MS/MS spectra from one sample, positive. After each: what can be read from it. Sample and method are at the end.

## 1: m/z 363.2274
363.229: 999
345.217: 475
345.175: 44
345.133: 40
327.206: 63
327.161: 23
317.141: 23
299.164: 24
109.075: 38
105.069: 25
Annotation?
Ion formula C20H31N2O4+; adduct and structure open. Another ion of the same compound would help confirm this. Confidence 0.94. Observed at 4.5 min.

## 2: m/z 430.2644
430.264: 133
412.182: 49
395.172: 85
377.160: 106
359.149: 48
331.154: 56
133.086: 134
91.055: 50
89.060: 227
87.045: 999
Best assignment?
Peaks explained: 91.055 C7H7+, 89.060 C4H9O2+, 87.045 C4H7O2+. Likely formula C18H36O10 ([M+NH4]+, ion C18H40NO10+). Confidence 0.94. Observed at 4.6 min.
Candidates for C18H36O10 [M+NH4]+, with the chance of each: CC(=O)OCCOCCOCCOCCOCCOCCOCCOCCO (in silico), p=0.10; COC(=O)CCOCCOCCOCCOCCOCCOCCOCCO, p=0.03; OCCOCCOCCOCCOC=COCCOCCOCCOCCO (in silico), p=0.03; none of these, p=0.84

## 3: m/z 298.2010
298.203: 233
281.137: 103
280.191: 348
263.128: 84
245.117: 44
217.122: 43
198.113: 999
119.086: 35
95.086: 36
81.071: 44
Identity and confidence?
Fragment formulas: 280.191 C16H26NO3+, 217.122 C14H17O2+, 198.113 C10H16NO3+, 81.071 C6H9+. Likely formula C16H27NO4 ([M+H]+, ion C16H28NO4+). Confidence 0.85. Observed at 4.5 min.

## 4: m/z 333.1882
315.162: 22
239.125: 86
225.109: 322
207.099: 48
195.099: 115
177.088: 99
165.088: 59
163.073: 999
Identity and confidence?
Fragment formulas: 177.088 C7H9N6+, 163.073 C6H7N6+. Likely formula C12H24N6O5 ([M+H]+, ion C12H25N6O5+). Confidence 0.97. Observed at 4.9 min.
Candidates for C12H24N6O5 [M+H]+, with the chance of each: COCN(COC)c1nc(NCO)nc(N(COC)COC)n1, p=0.47; COCNc1nc(N(CO)COC)nc(N(COC)COC)n1, p=0.30; none of these, p=0.23

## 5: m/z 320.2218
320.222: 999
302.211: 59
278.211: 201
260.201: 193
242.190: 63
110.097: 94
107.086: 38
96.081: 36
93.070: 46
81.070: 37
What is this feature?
Fragment formulas: 278.211 C17H28NO2+, 260.201 C17H26NO+, 110.097 C7H12N+. Ion formula C19H30NO3+; adduct and structure open. Confidence 1.00. Observed at 4.6 min.

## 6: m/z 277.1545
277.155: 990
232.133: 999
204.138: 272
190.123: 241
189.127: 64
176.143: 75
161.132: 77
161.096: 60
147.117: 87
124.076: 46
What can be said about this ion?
Fragment formulas: 232.133 C14H18NO2+, 204.138 C13H18NO+. Likely formula C15H20N2O3 ([M+H]+, ion C15H21N2O3+). Confidence 0.88. Observed at 4.3 min.

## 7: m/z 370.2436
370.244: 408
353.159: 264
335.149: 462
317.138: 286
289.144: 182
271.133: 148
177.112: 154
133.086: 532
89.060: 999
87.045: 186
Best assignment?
Main product ions: 89.060 C4H9O2+, 87.045 C4H7O2+. Likely formula C16H32O8 ([M+NH4]+, ion C16H36NO8+). Confidence 0.91. Observed at 4.3 min.

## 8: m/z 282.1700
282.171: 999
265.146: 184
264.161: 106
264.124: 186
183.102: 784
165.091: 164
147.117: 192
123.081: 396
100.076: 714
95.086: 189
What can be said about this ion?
Assigned ions: 183.102 C10H15O3+, 147.117 C11H15+, 123.081 C8H11O+, 100.076 C5H10NO+. Ion formula C15H24NO4+; adduct and structure open. Confidence 1.00. Observed at 4.5 min.

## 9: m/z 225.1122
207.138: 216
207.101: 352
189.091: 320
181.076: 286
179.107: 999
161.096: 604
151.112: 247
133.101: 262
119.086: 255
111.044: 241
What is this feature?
Fragments: 179.107 C11H15O2+, 161.096 C11H13O+. Likely formula C12H16O4 ([M+H]+, ion C12H17O4+). Confidence 0.88. Observed at 4.7 min.

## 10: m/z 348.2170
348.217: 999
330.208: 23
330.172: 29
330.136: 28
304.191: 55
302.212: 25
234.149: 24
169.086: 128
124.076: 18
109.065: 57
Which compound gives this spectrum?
Main product ions: 169.086 C9H13O3+, 109.065 C7H9O+. Likely formula C20H29NO4 ([M+H]+, ion C20H30NO4+). Confidence 0.72. Observed at 4.3 min.

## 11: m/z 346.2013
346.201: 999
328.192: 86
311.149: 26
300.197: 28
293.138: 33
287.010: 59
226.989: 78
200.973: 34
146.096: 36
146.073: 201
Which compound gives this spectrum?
Ion formula C20H28NO4+; adduct and structure open. Confidence 0.99. Observed at 4.6 min.

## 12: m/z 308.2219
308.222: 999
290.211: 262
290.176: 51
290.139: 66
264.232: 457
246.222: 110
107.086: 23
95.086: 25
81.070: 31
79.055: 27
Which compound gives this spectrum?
Peaks explained: 290.211 C18H28NO2+, 264.232 C17H30NO+. Best ion formula, uncertain: C18H30NO3+. Confidence 0.59. Observed at 4.3 min.

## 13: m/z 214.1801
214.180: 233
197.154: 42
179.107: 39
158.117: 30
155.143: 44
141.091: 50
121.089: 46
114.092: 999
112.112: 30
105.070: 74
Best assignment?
Assigned ions: 155.143 C10H19O+, 141.091 C8H13O2+, 114.092 C6H12NO+, 105.070 C8H9+. Ion formula C12H24NO2+; adduct and structure open. Confidence 0.99. Observed at 4.7 min.

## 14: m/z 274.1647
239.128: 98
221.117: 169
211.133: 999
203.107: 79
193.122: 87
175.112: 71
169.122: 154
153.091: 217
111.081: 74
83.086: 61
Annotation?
Fragments: 221.117 C13H17O3+, 211.133 C12H19O3+, 153.091 C9H13O2+. Ion formula C13H24NO5+; adduct and structure open. Confidence 1.00. Observed at 4.5 min.

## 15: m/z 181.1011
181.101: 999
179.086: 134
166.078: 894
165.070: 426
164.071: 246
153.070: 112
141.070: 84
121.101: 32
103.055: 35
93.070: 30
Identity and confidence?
Peaks explained: 165.070 C13H9+, 153.070 C12H9+. Ion formula C14H13+; adduct and structure open. Confidence 1.00. Observed at 4.6 min.

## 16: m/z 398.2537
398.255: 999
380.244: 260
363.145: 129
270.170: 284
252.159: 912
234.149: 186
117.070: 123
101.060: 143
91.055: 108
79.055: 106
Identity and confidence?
Peaks explained: 380.244 C21H34NO5+, 270.170 C14H24NO4+, 252.159 C14H22NO3+. Best ion formula, uncertain: C21H36NO6+. Confidence 0.79. Observed at 4.3 min.

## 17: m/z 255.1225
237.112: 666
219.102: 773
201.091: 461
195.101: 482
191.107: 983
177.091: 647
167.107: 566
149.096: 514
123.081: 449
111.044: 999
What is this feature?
Fragments: 237.112 C13H17O4+, 219.102 C13H15O3+, 191.107 C12H15O2+, 111.044 C6H7O2+. Ion formula C13H19O5+; adduct and structure open. Confidence 0.99. Observed at 4.6 min.

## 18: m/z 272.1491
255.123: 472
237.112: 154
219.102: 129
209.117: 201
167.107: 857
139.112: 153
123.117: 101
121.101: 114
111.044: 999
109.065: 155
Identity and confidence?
Main product ions: 255.123 C13H19O5+, 237.112 C13H17O4+, 209.117 C12H17O3+, 167.107 C10H15O2+, 111.044 C6H7O2+, 109.065 C7H9O+. Likely formula C13H18O5 ([M+NH4]+, ion C13H22NO5+). Confidence 0.98. Observed at 4.7 min.

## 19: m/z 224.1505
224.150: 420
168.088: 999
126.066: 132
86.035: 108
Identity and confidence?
Fragments: 168.088 C6H10N5O+, 126.066 C5H8N3O+. Likely formula C10H17N5O ([M+H]+, ion C10H18N5O+). Likely class: Triazines. Confidence 1.00. Observed at 4.4 min.
Candidates for C10H17N5O [M+H]+, with the chance of each: CC(C)(C)Nc1nc(NC2CC2)nc(=O)[nH]1, p=0.49; C=CCOc1nc(N)nc(NC(C)(C)C)n1 (in silico), p=0.04; none of these, p=0.47

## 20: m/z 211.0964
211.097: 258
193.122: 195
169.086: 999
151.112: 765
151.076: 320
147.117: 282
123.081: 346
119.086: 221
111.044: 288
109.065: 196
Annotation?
Peaks explained: 169.086 C9H13O3+, 151.076 C9H11O2+, 123.081 C8H11O+, 119.086 C9H11+, 111.044 C6H7O2+, 109.065 C7H9O+. Likely formula C11H14O4 ([M+H]+, ion C11H15O4+). Confidence 0.97. Observed at 4.6 min.

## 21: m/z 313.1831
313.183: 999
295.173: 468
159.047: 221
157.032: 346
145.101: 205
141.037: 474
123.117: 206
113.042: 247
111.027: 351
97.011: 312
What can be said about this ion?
Assigned ions: 295.173 C17H27O2S+, 157.032 C7H9O2S+, 141.037 C7H9OS+, 113.042 C6H9S+, 111.027 C6H7S+, 97.011 C5H5S+. Best ion formula, uncertain: C17H29O3S+. Confidence 0.85. Observed at 4.5 min.

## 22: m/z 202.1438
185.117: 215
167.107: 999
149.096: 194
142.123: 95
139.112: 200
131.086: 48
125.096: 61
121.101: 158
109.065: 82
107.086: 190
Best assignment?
Fragment formulas: 185.117 C10H17O3+, 167.107 C10H15O2+, 139.112 C9H15O+. Ion formula C10H20NO3+; adduct and structure open. Likely class: Lactones. Confidence 1.00. Observed at 4.7 min.

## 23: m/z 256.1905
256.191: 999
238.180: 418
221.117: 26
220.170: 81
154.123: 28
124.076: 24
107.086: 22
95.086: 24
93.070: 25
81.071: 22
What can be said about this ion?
Fragments: 238.180 C14H24NO2+, 220.170 C14H22NO+. Likely formula C14H25NO3 ([M+H]+, ion C14H26NO3+). Confidence 0.84. Observed at 4.4 min.

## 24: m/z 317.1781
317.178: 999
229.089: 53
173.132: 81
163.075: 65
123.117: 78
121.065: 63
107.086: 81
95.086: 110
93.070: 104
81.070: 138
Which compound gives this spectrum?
Peaks explained: 107.086 C8H11+, 95.086 C7H11+, 93.070 C7H9+, 81.070 C6H9+. Formula only (level 4): ion C16H29O4S+; adduct uncertain. Observed at 4.9 min.

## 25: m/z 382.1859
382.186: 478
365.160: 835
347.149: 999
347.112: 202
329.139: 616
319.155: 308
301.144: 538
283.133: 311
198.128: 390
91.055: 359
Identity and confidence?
Main product ions: 365.160 C19H25O7+, 347.149 C19H23O6+, 329.139 C19H21O5+, 301.144 C18H21O4+, 198.128 C14H16N+, 91.055 C7H7+. Ion formula C19H28NO7+; adduct and structure open. Confidence 1.00. Observed at 4.7 min.

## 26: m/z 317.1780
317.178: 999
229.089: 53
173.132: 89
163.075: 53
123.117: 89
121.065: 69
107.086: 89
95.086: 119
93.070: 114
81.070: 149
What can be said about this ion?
Best ion formula, uncertain: C16H29O4S+. Another ion of the same compound would help confirm this. Confidence 0.74. Observed at 4.4 min.

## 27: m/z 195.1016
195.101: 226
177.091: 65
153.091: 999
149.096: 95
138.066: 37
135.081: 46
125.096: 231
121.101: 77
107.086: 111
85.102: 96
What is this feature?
Assigned ions: 153.091 C9H13O2+, 149.096 C10H13O+, 125.096 C8H13O+, 107.086 C8H11+. Ion formula C11H15O3+; adduct and structure open. Confidence 1.00. Observed at 4.8 min.

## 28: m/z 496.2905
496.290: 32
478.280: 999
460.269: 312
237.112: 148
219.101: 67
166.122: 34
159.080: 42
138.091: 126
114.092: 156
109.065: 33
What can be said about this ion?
Peaks explained: 478.280 C26H40NO7+, 460.269 C26H38NO6+, 237.112 C13H17O4+, 219.101 C13H15O3+, 138.091 C8H12NO+, 114.092 C6H12NO+. Ion formula C26H42NO8+; adduct and structure open. Confidence 1.00. Observed at 4.4 min.

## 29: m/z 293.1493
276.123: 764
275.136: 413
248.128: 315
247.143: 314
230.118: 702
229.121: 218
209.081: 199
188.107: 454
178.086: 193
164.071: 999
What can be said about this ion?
No confident match or formula. Observed at 4.9 min.

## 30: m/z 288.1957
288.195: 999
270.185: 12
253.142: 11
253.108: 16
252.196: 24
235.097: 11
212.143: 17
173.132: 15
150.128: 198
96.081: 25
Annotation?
Fragments: 150.128 C10H16N+, 96.081 C6H10N+. Ion formula C18H26NO2+; adduct and structure open. Confidence 0.98. Observed at 4.4 min.

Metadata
Source given for the study: environmental samples
Instrument: Q Exactive
Preparation in this study: Seawater spiked with xenobiotics, stored at pH 2 or pH 7 for 20 h, solid phase extraction on PPL resin, LC-MS on Q Exactive.
Dose: 100 ng
Treatment: xenobiotic mix spike
Storage ph: 7
Material: seawater extracted on PPL resin
Time: 20 h
Setting: coastal seawater pier
Study: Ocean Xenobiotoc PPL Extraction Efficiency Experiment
